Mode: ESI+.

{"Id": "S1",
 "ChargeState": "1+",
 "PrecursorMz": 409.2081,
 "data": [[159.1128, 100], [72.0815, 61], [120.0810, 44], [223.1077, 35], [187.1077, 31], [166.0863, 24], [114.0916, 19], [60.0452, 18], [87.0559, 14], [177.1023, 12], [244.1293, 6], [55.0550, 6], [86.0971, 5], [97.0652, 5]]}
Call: Likely formula C19H28N4O6 ([M+H]+, ion C19H29N4O6+). Class: Polypeptides. Energy setting: 27.5.
Assigned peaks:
  m/z 55.0550 C4H7+
  m/z 60.0452 C2H6NO+
  m/z 72.0815 C4H10N+
  m/z 86.0971 C5H12N+
  m/z 87.0559 C3H7N2O+
  m/z 97.0652 C6H9O+
  m/z 114.0916 C6H12NO+
  m/z 120.0810 C8H10N+
  m/z 159.1128 C7H15N2O2+
  m/z 166.0863 C9H12NO2+
  m/z 177.1023 C10H13N2O+
  m/z 187.1077 C8H15N2O3+
  m/z 223.1077 C11H15N2O3+
  m/z 244.1293 C10H18N3O4+
Ranked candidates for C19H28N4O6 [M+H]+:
  0.21 CC(C)C(NC(=O)C(N)CO)C(=O)NCC(=O)NC(Cc1ccccc1)C(=O)O (in silico)
  0.79 not listed

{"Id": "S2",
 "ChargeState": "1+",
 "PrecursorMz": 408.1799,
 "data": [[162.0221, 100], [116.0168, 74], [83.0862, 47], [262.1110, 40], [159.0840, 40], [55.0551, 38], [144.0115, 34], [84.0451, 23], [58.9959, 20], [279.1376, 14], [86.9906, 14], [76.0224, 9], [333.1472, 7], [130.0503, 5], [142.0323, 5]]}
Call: Likely formula C16H29N3O7S ([M+H]+, ion C16H30N3O7S+). Energy setting: 27.5.
Assigned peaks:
  m/z 55.0551 C4H7+
  m/z 58.9959 C2H3S+
  m/z 76.0224 C2H6NS+
  m/z 83.0862 C6H11+
  m/z 84.0451 C4H6NO+
  m/z 86.9906 C3H3OS+
  m/z 116.0168 C4H6NOS+
  m/z 130.0503 C5H8NO3+
  m/z 142.0323 C6H8NOS+
  m/z 144.0115 C5H6NO2S+
  m/z 159.0840 C8H15OS+
  m/z 162.0221 C5H8NO3S+
  m/z 262.1110 C11H20NO4S+
  m/z 279.1376 C11H23N2O4S+
Ranked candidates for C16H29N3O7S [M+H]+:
  0.30 CCCC(CCO)SCC(NC(=O)CCC(N)C(=O)O)C(=O)NCC(=O)O
  0.70 not listed

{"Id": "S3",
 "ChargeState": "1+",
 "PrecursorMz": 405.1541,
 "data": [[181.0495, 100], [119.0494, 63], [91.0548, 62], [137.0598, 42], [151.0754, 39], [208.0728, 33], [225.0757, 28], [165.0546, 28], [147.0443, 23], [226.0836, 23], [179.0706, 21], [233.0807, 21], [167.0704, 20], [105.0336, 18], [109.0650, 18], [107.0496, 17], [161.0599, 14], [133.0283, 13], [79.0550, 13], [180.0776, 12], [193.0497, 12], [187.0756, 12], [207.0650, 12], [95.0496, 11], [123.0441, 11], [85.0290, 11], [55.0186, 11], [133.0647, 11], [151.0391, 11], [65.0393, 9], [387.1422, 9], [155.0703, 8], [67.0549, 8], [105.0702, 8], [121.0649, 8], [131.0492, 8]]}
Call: Likely formula C21H24O8 ([M+H]+, ion C21H25O8+). Energy setting: 27.5.
Assigned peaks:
  m/z 55.0186 C3H3O+
  m/z 65.0393 C5H5+
  m/z 67.0549 C5H7+
  m/z 79.0550 C6H7+
  m/z 85.0290 C4H5O2+
  m/z 91.0548 C7H7+
  m/z 95.0496 C6H7O+
  m/z 105.0336 C7H5O+
  m/z 105.0702 C8H9+
  m/z 107.0496 C7H7O+
  m/z 109.0650 C7H9O+
  m/z 119.0494 C8H7O+
  m/z 121.0649 C8H9O+
  m/z 123.0441 C7H7O2+
  m/z 131.0492 C9H7O+
  m/z 133.0283 C8H5O2+
  m/z 133.0647 C9H9O+
  m/z 137.0598 C8H9O2+
  m/z 147.0443 C9H7O2+
  m/z 151.0391 C8H7O3+
  m/z 151.0754 C9H11O2+
  m/z 155.0703 C8H11O3+
  m/z 161.0599 C10H9O2+
  m/z 165.0546 C9H9O3+
  m/z 167.0704 C9H11O3+
  m/z 179.0706 C10H11O3+
  m/z 180.0776 C10H12O3+•
  m/z 181.0495 C9H9O4+
  m/z 187.0756 C12H11O2+
  m/z 193.0497 C10H9O4+
  m/z 207.0650 C11H11O4+
  m/z 208.0728 C11H12O4+•
  m/z 225.0757 C11H13O5+
  m/z 226.0836 C11H14O5+•
  m/z 233.0807 C13H13O4+
Ranked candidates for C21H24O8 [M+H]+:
  0.14 COc1cc(C=CCO)ccc1OC(CO)C(=O)c1cc(OC)c(O)c(OC)c1 (in silico)
  0.86 not listed

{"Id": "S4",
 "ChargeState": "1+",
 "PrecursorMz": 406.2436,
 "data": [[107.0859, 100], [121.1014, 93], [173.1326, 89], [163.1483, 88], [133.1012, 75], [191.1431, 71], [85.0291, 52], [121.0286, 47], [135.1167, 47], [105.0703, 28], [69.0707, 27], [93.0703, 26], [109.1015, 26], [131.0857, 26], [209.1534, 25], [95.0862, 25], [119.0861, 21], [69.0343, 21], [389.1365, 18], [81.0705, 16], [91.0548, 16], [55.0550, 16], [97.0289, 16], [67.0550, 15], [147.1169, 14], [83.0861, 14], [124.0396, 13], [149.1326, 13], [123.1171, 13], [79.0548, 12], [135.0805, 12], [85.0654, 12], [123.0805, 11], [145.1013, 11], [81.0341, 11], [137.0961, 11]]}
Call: Likely formula C19H32O8 ([M+NH4]+, ion C19H36NO8+). Class: Prenol lipids. Energy setting: 27.5.
Assigned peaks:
  m/z 55.0550 C4H7+
  m/z 67.0550 C5H7+
  m/z 69.0343 C4H5O+
  m/z 69.0707 C5H9+
  m/z 79.0548 C6H7+
  m/z 81.0341 C5H5O+
  m/z 81.0705 C6H9+
  m/z 83.0861 C6H11+
  m/z 85.0291 C4H5O2+
  m/z 85.0654 C5H9O+
  m/z 91.0548 C7H7+
  m/z 93.0703 C7H9+
  m/z 95.0862 C7H11+
  m/z 97.0289 C5H5O2+
  m/z 105.0703 C8H9+
  m/z 107.0859 C8H11+
  m/z 109.1015 C8H13+
  m/z 119.0861 C9H11+
  m/z 121.0286 C7H5O2+
  m/z 121.1014 C9H13+
  m/z 123.0805 C8H11O+
  m/z 123.1171 C9H15+
  m/z 131.0857 C10H11+
  m/z 133.1012 C10H13+
  m/z 135.0805 C9H11O+
  m/z 135.1167 C10H15+
  m/z 137.0961 C9H13O+
  m/z 145.1013 C11H13+
  m/z 147.1169 C11H15+
  m/z 149.1326 C11H17+
  m/z 163.1483 C12H19+
  m/z 173.1326 C13H17+
  m/z 191.1431 C13H19O+
  m/z 209.1534 C13H21O2+

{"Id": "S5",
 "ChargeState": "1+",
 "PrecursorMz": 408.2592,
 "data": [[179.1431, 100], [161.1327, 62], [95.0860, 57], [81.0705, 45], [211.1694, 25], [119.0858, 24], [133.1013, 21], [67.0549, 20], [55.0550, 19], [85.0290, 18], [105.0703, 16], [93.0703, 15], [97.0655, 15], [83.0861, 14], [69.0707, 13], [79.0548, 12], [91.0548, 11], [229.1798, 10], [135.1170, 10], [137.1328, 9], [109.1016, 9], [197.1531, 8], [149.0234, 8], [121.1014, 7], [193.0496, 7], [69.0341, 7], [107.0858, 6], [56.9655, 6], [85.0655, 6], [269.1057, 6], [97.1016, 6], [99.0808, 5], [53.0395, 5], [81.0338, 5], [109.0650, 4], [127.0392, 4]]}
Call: Likely formula C19H34O8 ([M+NH4]+, ion C19H38NO8+). Class: Fatty Acyls. Energy setting: 27.5.
Assigned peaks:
  m/z 53.0395 C4H5+
  m/z 55.0550 C4H7+
  m/z 67.0549 C5H7+
  m/z 69.0341 C4H5O+
  m/z 69.0707 C5H9+
  m/z 79.0548 C6H7+
  m/z 81.0338 C5H5O+
  m/z 81.0705 C6H9+
  m/z 83.0861 C6H11+
  m/z 85.0290 C4H5O2+
  m/z 85.0655 C5H9O+
  m/z 91.0548 C7H7+
  m/z 93.0703 C7H9+
  m/z 95.0860 C7H11+
  m/z 97.0655 C6H9O+
  m/z 97.1016 C7H13+
  m/z 99.0808 C6H11O+
  m/z 105.0703 C8H9+
  m/z 107.0858 C8H11+
  m/z 109.0650 C7H9O+
  m/z 109.1016 C8H13+
  m/z 119.0858 C9H11+
  m/z 121.1014 C9H13+
  m/z 127.0392 C6H7O3+
  m/z 133.1013 C10H13+
  m/z 135.1170 C10H15+
  m/z 137.1328 C10H17+
  m/z 149.0234 C8H5O3+
  m/z 161.1327 C12H17+
  m/z 179.1431 C12H19O+
  m/z 193.0496 C10H9O4+
  m/z 197.1531 C12H21O2+
  m/z 211.1694 C13H23O2+
  m/z 229.1798 C13H25O3+
Ranked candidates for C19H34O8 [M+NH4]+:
  0.12 COC(=O)CCCCCCCC=CCCOC1OC(CO)C(O)C(O)C1O (in silico)
  0.88 not listed

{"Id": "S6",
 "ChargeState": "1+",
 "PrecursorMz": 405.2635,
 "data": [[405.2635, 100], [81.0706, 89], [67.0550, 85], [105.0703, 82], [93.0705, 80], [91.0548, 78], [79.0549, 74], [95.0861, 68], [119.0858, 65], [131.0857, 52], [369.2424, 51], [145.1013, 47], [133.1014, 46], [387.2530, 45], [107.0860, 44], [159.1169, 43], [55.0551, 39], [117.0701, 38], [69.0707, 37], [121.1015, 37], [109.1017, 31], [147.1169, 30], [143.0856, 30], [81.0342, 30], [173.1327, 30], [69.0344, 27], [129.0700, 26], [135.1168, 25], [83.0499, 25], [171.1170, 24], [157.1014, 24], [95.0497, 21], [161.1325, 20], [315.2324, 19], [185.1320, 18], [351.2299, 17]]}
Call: The ion is C24H37O5+. Energy setting: 27.5.
Assigned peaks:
  m/z 55.0551 C4H7+
  m/z 67.0550 C5H7+
  m/z 69.0344 C4H5O+
  m/z 69.0707 C5H9+
  m/z 79.0549 C6H7+
  m/z 81.0342 C5H5O+
  m/z 81.0706 C6H9+
  m/z 83.0499 C5H7O+
  m/z 91.0548 C7H7+
  m/z 93.0705 C7H9+
  m/z 95.0497 C6H7O+
  m/z 95.0861 C7H11+
  m/z 105.0703 C8H9+
  m/z 107.0860 C8H11+
  m/z 109.1017 C8H13+
  m/z 117.0701 C9H9+
  m/z 119.0858 C9H11+
  m/z 121.1015 C9H13+
  m/z 129.0700 C10H9+
  m/z 131.0857 C10H11+
  m/z 133.1014 C10H13+
  m/z 135.1168 C10H15+
  m/z 143.0856 C11H11+
  m/z 145.1013 C11H13+
  m/z 147.1169 C11H15+
  m/z 157.1014 C12H13+
  m/z 159.1169 C12H15+
  m/z 161.1325 C12H17+
  m/z 171.1170 C13H15+
  m/z 173.1327 C13H17+
  m/z 185.1320 C14H17+
  m/z 315.2324 C21H31O2+ (loss of C3H6O3)
  m/z 369.2424 C24H33O3+ (loss of 2 H2O)
  m/z 387.2530 C24H35O4+ (loss of H2O)
  m/z 405.2635 C24H37O5+ precursor

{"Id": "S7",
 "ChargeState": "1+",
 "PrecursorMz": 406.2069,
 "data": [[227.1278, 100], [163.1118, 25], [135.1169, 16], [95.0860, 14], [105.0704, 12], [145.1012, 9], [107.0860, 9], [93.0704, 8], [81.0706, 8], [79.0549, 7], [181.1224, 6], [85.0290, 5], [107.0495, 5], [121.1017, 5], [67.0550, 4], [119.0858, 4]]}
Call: Likely formula C18H28O9 ([M+NH4]+, ion C18H32NO9+). Energy setting: 27.5.
Assigned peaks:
  m/z 67.0550 C5H7+
  m/z 79.0549 C6H7+
  m/z 81.0706 C6H9+
  m/z 85.0290 C4H5O2+
  m/z 93.0704 C7H9+
  m/z 95.0860 C7H11+
  m/z 105.0704 C8H9+
  m/z 107.0495 C7H7O+
  m/z 107.0860 C8H11+
  m/z 119.0858 C9H11+
  m/z 121.1017 C9H13+
  m/z 135.1169 C10H15+
  m/z 145.1012 C11H13+
  m/z 163.1118 C11H15O+
  m/z 181.1224 C11H17O2+
  m/z 227.1278 C12H19O4+

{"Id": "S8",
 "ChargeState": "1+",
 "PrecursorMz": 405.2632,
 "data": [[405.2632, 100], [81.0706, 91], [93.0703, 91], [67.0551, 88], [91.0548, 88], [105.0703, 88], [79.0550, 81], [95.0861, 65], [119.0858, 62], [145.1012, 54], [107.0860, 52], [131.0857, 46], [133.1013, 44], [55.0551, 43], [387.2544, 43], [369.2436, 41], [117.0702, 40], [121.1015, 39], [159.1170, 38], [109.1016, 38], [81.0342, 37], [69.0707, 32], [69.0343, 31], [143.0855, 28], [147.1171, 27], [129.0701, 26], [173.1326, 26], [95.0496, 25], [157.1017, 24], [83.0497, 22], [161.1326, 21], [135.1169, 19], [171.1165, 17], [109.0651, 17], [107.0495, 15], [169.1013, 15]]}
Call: The ion is C24H37O5+. Energy setting: 27.5.
Assigned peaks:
  m/z 55.0551 C4H7+
  m/z 67.0551 C5H7+
  m/z 69.0343 C4H5O+
  m/z 69.0707 C5H9+
  m/z 79.0550 C6H7+
  m/z 81.0342 C5H5O+
  m/z 81.0706 C6H9+
  m/z 83.0497 C5H7O+
  m/z 91.0548 C7H7+
  m/z 93.0703 C7H9+
  m/z 95.0496 C6H7O+
  m/z 95.0861 C7H11+
  m/z 105.0703 C8H9+
  m/z 107.0495 C7H7O+
  m/z 107.0860 C8H11+
  m/z 109.0651 C7H9O+
  m/z 109.1016 C8H13+
  m/z 117.0702 C9H9+
  m/z 119.0858 C9H11+
  m/z 121.1015 C9H13+
  m/z 129.0701 C10H9+
  m/z 131.0857 C10H11+
  m/z 133.1013 C10H13+
  m/z 135.1169 C10H15+
  m/z 143.0855 C11H11+
  m/z 145.1012 C11H13+
  m/z 147.1171 C11H15+
  m/z 157.1017 C12H13+
  m/z 159.1170 C12H15+
  m/z 161.1326 C12H17+
  m/z 169.1013 C13H13+
  m/z 171.1165 C13H15+
  m/z 173.1326 C13H17+
  m/z 369.2436 C24H33O3+ (loss of 2 H2O)
  m/z 387.2544 C24H35O4+ (loss of H2O)
  m/z 405.2632 C24H37O5+ precursor

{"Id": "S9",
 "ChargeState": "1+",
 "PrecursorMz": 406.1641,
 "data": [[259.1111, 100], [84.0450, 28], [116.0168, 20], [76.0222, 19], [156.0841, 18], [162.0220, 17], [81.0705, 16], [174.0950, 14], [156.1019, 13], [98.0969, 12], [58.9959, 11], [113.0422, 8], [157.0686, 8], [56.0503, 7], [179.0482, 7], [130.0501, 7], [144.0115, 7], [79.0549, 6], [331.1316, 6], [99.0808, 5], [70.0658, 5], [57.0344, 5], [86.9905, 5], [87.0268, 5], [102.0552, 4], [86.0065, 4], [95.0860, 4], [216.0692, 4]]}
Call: Likely formula C16H27N3O7S ([M+H]+, ion C16H28N3O7S+). Energy setting: 27.5.
Assigned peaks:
  m/z 56.0503 C3H6N+
  m/z 57.0344 C3H5O+
  m/z 58.9959 C2H3S+
  m/z 70.0658 C4H8N+
  m/z 76.0222 C2H6NS+
  m/z 79.0549 C6H7+
  m/z 81.0705 C6H9+
  m/z 84.0450 C4H6NO+
  m/z 86.0065 C3H4NS+
  m/z 86.9905 C3H3OS+
  m/z 87.0268 C4H7S+
  m/z 95.0860 C7H11+
  m/z 98.0969 C6H12N+
  m/z 99.0808 C6H11O+
  m/z 102.0552 C4H8NO2+
  m/z 113.0422 C6H9S+
  m/z 116.0168 C4H6NOS+
  m/z 130.0501 C5H8NO3+
  m/z 144.0115 C5H6NO2S+
  m/z 156.0841 C8H14NS+
  m/z 156.1019 C8H14NO2+
  m/z 157.0686 C8H13OS+
  m/z 162.0220 C5H8NO3S+
  m/z 174.0950 C8H16NOS+
  m/z 216.0692 C9H14NO3S+
  m/z 259.1111 C11H19N2O3S+
Ranked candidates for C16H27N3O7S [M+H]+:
  0.30 CCCC(CC=O)SCC(NC(=O)CCC(N)C(=O)O)C(=O)NCC(=O)O
  0.70 not listed

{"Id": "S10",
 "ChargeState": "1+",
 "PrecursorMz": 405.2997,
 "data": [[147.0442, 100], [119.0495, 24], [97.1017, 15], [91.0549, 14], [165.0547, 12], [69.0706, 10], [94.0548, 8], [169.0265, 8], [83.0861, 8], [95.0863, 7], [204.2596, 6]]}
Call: Likely formula C25H40O4 ([M+H]+, ion C25H41O4+). Energy setting: 27.5.
Assigned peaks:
  m/z 69.0706 C5H9+
  m/z 83.0861 C6H11+
  m/z 91.0549 C7H7+
  m/z 95.0863 C7H11+
  m/z 97.1017 C7H13+
  m/z 119.0495 C8H7O+
  m/z 147.0442 C9H7O2+
  m/z 165.0547 C9H9O3+
Ranked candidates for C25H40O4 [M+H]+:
  0.07 O=C(C=Cc1ccc(O)cc1)OCCCCCCCCCCCCCCCCO (in silico)
  0.03 CCCCCCCCCC(CCCCCCO)OC(=O)C=Cc1ccc(O)cc1 (in silico)
  0.90 not listed

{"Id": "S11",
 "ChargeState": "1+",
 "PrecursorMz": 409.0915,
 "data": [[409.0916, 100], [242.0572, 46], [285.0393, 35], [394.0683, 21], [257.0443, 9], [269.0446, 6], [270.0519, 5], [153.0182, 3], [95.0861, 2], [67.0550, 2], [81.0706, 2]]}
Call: Likely formula C22H16O8 ([M+H]+, ion C22H17O8+). Class: Flavonoids. Energy setting: 27.5.
Assigned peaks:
  m/z 67.0550 C5H7+
  m/z 81.0706 C6H9+
  m/z 153.0182 C7H5O4+
  m/z 242.0572 C14H10O4+•
  m/z 257.0443 C14H9O5+
  m/z 269.0446 C15H9O5+
  m/z 270.0519 C15H10O5+•
  m/z 285.0393 C15H9O6+
  m/z 394.0683 C21H14O8+•
  m/z 409.0916 C22H17O8+ precursor

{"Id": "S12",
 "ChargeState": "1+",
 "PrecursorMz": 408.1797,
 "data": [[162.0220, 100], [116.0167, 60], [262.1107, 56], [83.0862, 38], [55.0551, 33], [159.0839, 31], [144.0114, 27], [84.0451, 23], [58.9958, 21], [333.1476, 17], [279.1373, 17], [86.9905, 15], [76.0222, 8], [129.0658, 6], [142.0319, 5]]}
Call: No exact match. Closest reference: S-hexyl-glutathione, CCCCCCSCC(NC(=O)CCC(N)C(=O)O)C(=O)NCC(=O)O ([M+H]+ 392.1850), shifted by +15.9949 (+O). Ion C16H30N3O7S+, neutral C16H29N3O7S. The scaffold is a hypothesis. Energy setting: 27.5.
Assigned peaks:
  m/z 55.0551 C4H7+
  m/z 58.9958 C2H3S+
  m/z 76.0222 C2H6NS+
  m/z 83.0862 C6H11+
  m/z 84.0451 C4H6NO+
  m/z 86.9905 C3H3OS+
  m/z 116.0167 C4H6NOS+
  m/z 129.0658 C5H9N2O2+
  m/z 144.0114 C5H6NO2S+
  m/z 159.0839 C8H15OS+
  m/z 162.0220 C5H8NO3S+
  m/z 262.1107 C11H20NO4S+
  m/z 279.1373 C11H23N2O4S+

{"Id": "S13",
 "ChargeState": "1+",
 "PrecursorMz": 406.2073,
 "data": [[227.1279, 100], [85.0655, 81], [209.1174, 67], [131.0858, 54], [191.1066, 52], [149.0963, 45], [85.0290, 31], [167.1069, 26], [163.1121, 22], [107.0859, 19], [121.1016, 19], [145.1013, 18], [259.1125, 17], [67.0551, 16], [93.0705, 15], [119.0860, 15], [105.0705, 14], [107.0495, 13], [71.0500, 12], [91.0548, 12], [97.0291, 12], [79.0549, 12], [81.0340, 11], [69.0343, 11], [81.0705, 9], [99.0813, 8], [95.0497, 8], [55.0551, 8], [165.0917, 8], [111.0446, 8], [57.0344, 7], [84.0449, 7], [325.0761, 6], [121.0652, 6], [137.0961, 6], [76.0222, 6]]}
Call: The ion is C18H32NO9+. Class: Fatty Acyls. Energy setting: 27.5.
Assigned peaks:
  m/z 55.0551 C4H7+
  m/z 57.0344 C3H5O+
  m/z 67.0551 C5H7+
  m/z 69.0343 C4H5O+
  m/z 71.0500 C4H7O+
  m/z 79.0549 C6H7+
  m/z 81.0340 C5H5O+
  m/z 81.0705 C6H9+
  m/z 85.0290 C4H5O2+
  m/z 85.0655 C5H9O+
  m/z 91.0548 C7H7+
  m/z 93.0705 C7H9+
  m/z 95.0497 C6H7O+
  m/z 97.0291 C5H5O2+
  m/z 99.0813 C6H11O+
  m/z 105.0705 C8H9+
  m/z 107.0495 C7H7O+
  m/z 107.0859 C8H11+
  m/z 111.0446 C6H7O2+
  m/z 119.0860 C9H11+
  m/z 121.0652 C8H9O+
  m/z 121.1016 C9H13+
  m/z 131.0858 C10H11+
  m/z 137.0961 C9H13O+
  m/z 145.1013 C11H13+
  m/z 149.0963 C10H13O+
  m/z 163.1121 C11H15O+
  m/z 165.0917 C10H13O2+
  m/z 167.1069 C10H15O2+
  m/z 191.1066 C12H15O2+
  m/z 209.1174 C12H17O3+
  m/z 227.1279 C12H19O4+

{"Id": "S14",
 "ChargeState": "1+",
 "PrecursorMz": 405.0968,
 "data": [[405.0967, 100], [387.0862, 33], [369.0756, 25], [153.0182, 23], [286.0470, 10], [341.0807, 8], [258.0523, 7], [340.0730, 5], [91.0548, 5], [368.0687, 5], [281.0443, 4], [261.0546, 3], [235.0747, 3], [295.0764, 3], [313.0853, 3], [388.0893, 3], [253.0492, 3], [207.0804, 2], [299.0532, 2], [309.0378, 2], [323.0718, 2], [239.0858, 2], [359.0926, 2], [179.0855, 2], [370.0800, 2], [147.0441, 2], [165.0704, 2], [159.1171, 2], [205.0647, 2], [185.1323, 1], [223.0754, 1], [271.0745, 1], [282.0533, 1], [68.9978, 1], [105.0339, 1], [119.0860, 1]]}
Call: Best ion formula, uncertain: C23H17O7+. Energy setting: 27.5.
Assigned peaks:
  m/z 68.9978 C3HO2+
  m/z 91.0548 C7H7+
  m/z 105.0339 C7H5O+
  m/z 147.0441 C9H7O2+
  m/z 153.0182 C7H5O4+
  m/z 165.0704 C13H9+
  m/z 179.0855 C14H11+
  m/z 205.0647 C15H9O+
  m/z 207.0804 C15H11O+
  m/z 223.0754 C15H11O2+
  m/z 239.0858 C19H11+
  m/z 253.0492 C15H9O4+
  m/z 258.0523 C14H10O5+•
  m/z 261.0546 C17H9O3+
  m/z 281.0443 C16H9O5+
  m/z 286.0470 C15H10O6+•
  m/z 295.0764 C21H11O2+
  m/z 340.0730 C22H12O4+•
  m/z 341.0807 C22H13O4+ (loss of CH2O2 + H2O)
  m/z 359.0926 C22H15O5+ (loss of CH2O2)
  m/z 368.0687 C23H12O5+•
  m/z 369.0756 C23H13O5+ (loss of 2 H2O)
  m/z 387.0862 C23H15O6+ (loss of H2O)
  m/z 405.0967 C23H17O7+ precursor

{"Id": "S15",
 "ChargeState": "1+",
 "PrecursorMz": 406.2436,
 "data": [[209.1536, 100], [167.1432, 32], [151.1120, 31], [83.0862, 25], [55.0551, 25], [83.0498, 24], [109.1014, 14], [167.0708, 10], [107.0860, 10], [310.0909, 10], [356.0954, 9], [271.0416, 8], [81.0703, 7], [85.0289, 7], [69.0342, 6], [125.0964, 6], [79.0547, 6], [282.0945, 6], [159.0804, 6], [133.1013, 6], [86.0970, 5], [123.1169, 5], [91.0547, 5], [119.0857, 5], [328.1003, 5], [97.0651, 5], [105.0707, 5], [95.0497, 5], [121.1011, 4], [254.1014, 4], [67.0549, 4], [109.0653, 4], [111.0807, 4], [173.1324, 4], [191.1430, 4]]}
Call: Likely formula C19H32O8 ([M+NH4]+, ion C19H36NO8+). Energy setting: 27.5.
Assigned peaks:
  m/z 55.0551 C4H7+
  m/z 67.0549 C5H7+
  m/z 69.0342 C4H5O+
  m/z 79.0547 C6H7+
  m/z 81.0703 C6H9+
  m/z 83.0498 C5H7O+
  m/z 83.0862 C6H11+
  m/z 85.0289 C4H5O2+
  m/z 91.0547 C7H7+
  m/z 95.0497 C6H7O+
  m/z 97.0651 C6H9O+
  m/z 105.0707 C8H9+
  m/z 107.0860 C8H11+
  m/z 109.0653 C7H9O+
  m/z 109.1014 C8H13+
  m/z 111.0807 C7H11O+
  m/z 119.0857 C9H11+
  m/z 121.1011 C9H13+
  m/z 123.1169 C9H15+
  m/z 125.0964 C8H13O+
  m/z 133.1013 C10H13+
  m/z 151.1120 C10H15O+
  m/z 159.0804 C11H11O+
  m/z 167.0708 C9H11O3+
  m/z 167.1432 C11H19O+
  m/z 173.1324 C13H17+
  m/z 191.1430 C13H19O+
  m/z 209.1536 C13H21O2+

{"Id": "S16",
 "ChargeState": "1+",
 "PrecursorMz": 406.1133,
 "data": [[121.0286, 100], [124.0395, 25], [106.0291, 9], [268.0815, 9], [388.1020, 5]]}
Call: Likely formula C19H19NO9 ([M+H]+, ion C19H20NO9+). Energy setting: 27.5.
Assigned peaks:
  m/z 106.0291 C6H4NO+
  m/z 121.0286 C7H5O2+
  m/z 124.0395 C6H6NO2+
  m/z 268.0815 C12H14NO6+
Ranked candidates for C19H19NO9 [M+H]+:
  0.16 O=C(OCC1OC(OC(=O)c2ccc(O)cc2)C(O)C(O)C1O)c1cccnc1 (in silico)
  0.03 O=C(OCC1OC(OC(=O)c2cccnc2)C(O)C(O)C1O)c1ccc(O)cc1 (in silico)
  0.81 not listed

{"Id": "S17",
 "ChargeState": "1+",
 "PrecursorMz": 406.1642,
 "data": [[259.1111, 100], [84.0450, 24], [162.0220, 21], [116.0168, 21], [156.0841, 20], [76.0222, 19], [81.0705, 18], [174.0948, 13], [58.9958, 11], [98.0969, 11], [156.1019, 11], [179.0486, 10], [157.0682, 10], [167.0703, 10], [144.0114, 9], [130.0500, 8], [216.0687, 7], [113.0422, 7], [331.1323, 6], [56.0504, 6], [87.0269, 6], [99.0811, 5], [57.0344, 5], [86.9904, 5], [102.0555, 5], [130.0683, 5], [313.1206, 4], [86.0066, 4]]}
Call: Likely formula C16H27N3O7S ([M+H]+, ion C16H28N3O7S+). Class: Carboxylic acids and derivatives. Energy setting: 27.5.
Assigned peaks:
  m/z 56.0504 C3H6N+
  m/z 57.0344 C3H5O+
  m/z 58.9958 C2H3S+
  m/z 76.0222 C2H6NS+
  m/z 81.0705 C6H9+
  m/z 84.0450 C4H6NO+
  m/z 86.0066 C3H4NS+
  m/z 86.9904 C3H3OS+
  m/z 87.0269 C4H7S+
  m/z 98.0969 C6H12N+
  m/z 99.0811 C6H11O+
  m/z 102.0555 C4H8NO2+
  m/z 113.0422 C6H9S+
  m/z 116.0168 C4H6NOS+
  m/z 130.0500 C5H8NO3+
  m/z 130.0683 C6H12NS+
  m/z 144.0114 C5H6NO2S+
  m/z 156.0841 C8H14NS+
  m/z 156.1019 C8H14NO2+
  m/z 157.0682 C8H13OS+
  m/z 162.0220 C5H8NO3S+
  m/z 167.0703 C9H11O3+
  m/z 174.0948 C8H16NOS+
  m/z 259.1111 C11H19N2O3S+
  m/z 331.1323 C14H23N2O5S+ (loss of C2H5NO2)
Ranked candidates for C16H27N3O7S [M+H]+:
  0.30 CCCC(CC=O)SCC(NC(=O)CCC(N)C(=O)O)C(=O)NCC(=O)O
  0.70 not listed

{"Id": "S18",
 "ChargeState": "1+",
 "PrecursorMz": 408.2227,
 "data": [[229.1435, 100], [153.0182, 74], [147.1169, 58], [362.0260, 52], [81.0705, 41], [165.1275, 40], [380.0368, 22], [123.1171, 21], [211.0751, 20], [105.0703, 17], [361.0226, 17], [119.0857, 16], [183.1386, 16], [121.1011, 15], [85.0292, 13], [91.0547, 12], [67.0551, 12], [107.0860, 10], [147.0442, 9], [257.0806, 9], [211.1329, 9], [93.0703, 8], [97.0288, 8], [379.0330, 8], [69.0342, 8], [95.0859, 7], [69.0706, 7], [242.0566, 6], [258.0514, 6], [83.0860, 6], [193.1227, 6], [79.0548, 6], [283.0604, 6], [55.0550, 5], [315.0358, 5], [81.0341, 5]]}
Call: Likely formula C18H30O9 ([M+NH4]+, ion C18H34NO9+). Energy setting: 27.5.
Assigned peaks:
  m/z 55.0550 C4H7+
  m/z 67.0551 C5H7+
  m/z 69.0342 C4H5O+
  m/z 69.0706 C5H9+
  m/z 79.0548 C6H7+
  m/z 81.0341 C5H5O+
  m/z 81.0705 C6H9+
  m/z 83.0860 C6H11+
  m/z 85.0292 C4H5O2+
  m/z 91.0547 C7H7+
  m/z 93.0703 C7H9+
  m/z 95.0859 C7H11+
  m/z 97.0288 C5H5O2+
  m/z 105.0703 C8H9+
  m/z 107.0860 C8H11+
  m/z 119.0857 C9H11+
  m/z 121.1011 C9H13+
  m/z 123.1171 C9H15+
  m/z 147.0442 C9H7O2+
  m/z 147.1169 C11H15+
  m/z 153.0182 C7H5O4+
  m/z 165.1275 C11H17O+
  m/z 183.1386 C11H19O2+
  m/z 193.1227 C12H17O2+
  m/z 211.0751 C14H11O2+
  m/z 211.1329 C12H19O3+
  m/z 229.1435 C12H21O4+

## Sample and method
Study organism: Taraxacum mongolicum
Instrument: Q Exactive
Dataset: Reference metabolome of Taraxacum mongolicum, several tissues, redundant spectra removed
